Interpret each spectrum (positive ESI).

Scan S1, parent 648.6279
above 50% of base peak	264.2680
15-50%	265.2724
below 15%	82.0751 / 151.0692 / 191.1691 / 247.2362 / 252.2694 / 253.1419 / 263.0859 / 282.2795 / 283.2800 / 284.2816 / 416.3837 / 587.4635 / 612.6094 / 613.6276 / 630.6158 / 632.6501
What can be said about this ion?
ceramide; Cer 18:1;O2/24:1; C42H81NO3; [M+H]+. Elutes at 12.7 min.
Peak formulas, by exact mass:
- m/z 264.2680 C18H34N+
- m/z 630.6158 C42H80NO2+ loss of H2O

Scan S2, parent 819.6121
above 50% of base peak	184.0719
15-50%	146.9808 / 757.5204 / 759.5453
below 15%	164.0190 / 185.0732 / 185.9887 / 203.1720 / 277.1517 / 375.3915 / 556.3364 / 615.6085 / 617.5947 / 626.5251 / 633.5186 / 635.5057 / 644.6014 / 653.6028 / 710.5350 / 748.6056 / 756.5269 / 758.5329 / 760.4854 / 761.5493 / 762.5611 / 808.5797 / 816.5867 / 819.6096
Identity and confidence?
Not annotated. Elutes at 12.9 min.

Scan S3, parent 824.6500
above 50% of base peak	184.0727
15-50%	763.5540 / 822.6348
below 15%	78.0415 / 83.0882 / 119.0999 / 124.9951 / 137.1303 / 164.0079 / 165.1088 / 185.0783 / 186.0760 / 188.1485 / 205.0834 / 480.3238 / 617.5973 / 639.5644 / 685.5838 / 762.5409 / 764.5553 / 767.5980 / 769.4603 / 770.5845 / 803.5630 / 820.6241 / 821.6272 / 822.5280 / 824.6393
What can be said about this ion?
Lipid: PC O-40:4 (C48H90NO7P, [M+H]+). Elutes at 13.0 min.

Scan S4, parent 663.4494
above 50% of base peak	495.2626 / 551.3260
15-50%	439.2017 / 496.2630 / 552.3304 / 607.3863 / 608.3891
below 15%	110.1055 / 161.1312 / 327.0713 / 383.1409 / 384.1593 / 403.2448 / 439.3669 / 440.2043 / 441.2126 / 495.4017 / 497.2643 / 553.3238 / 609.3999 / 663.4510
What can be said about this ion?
C42H63O4P, seen as [M+H]+. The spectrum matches Tris(2,4-di-tert-butylphenyl)phosphate, CC(C)(C)c1ccc(OP(=O)(Oc2ccc(C(C)(C)C)cc2C(C)(C)C)Oc2ccc(C(C)(C)C)cc2C(C)(C)C)c(C(C)(C)C)c1 (MSI level 2). Compound class: Organic acids and derivatives / Organic phosphoric acids and derivatives. Elutes at 13.1 min.
Peak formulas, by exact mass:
- m/z 383.1409 C22H24O4P+
- m/z 439.2017 C26H32O4P+
- m/z 495.2626 C30H40O4P+ loss of C12H24
- m/z 551.3260 C34H48O4P+ loss of C8H16
- m/z 609.3999 C38H58O4P+ loss of C4H6
- m/z 663.4510 precursor

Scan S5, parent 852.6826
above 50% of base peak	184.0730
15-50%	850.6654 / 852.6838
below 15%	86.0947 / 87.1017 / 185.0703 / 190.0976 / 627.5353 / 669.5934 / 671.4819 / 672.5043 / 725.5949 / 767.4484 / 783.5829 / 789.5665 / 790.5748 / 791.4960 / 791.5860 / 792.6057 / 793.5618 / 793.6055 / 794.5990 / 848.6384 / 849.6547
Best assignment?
[M+H]+ of PC O-42:4, C50H94NO7P. Elutes at 13.1 min.
Peak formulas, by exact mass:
- m/z 725.5949 C47H82O3P+ loss of C3H13NO4
- m/z 793.6055 C47H86O7P+ loss of C3H9N
- m/z 852.6838 precursor

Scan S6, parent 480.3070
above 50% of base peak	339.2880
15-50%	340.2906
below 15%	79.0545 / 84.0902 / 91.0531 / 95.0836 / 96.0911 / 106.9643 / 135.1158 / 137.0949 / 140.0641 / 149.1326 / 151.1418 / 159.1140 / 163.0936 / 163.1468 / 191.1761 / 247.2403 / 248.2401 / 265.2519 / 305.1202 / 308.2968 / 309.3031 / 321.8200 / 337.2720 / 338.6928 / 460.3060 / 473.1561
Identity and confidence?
LPE 18:1, C23H46NO7P, [M+H]+; lysophosphatidylethanolamine by its class-specific fragments. Elutes at 13.3 min.
Peak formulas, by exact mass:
- m/z 79.0545 C6H7+
- m/z 91.0531 C7H7+
- m/z 135.1158 C10H15+
- m/z 137.0949 C9H13O+
- m/z 149.1326 C11H17+
- m/z 163.1468 C12H19+
- m/z 247.2403 C18H31+
- m/z 265.2519 C18H33O+
- m/z 337.2720 C21H37O3+ loss of C2H10NO4P
- m/z 339.2880 C21H39O3+ loss of C2H8NO4P

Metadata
Source: Homo sapiens
Mass spectrometer: maXis
Preparation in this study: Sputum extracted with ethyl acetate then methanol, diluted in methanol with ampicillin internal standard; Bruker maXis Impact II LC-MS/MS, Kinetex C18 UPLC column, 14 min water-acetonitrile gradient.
Material: sputum
Clinical group: cystic fibrosis
Method: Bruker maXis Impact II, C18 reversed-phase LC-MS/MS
Extract: ethyl acetate and methanol
Data set: Longitudinal CF Sputum Samples
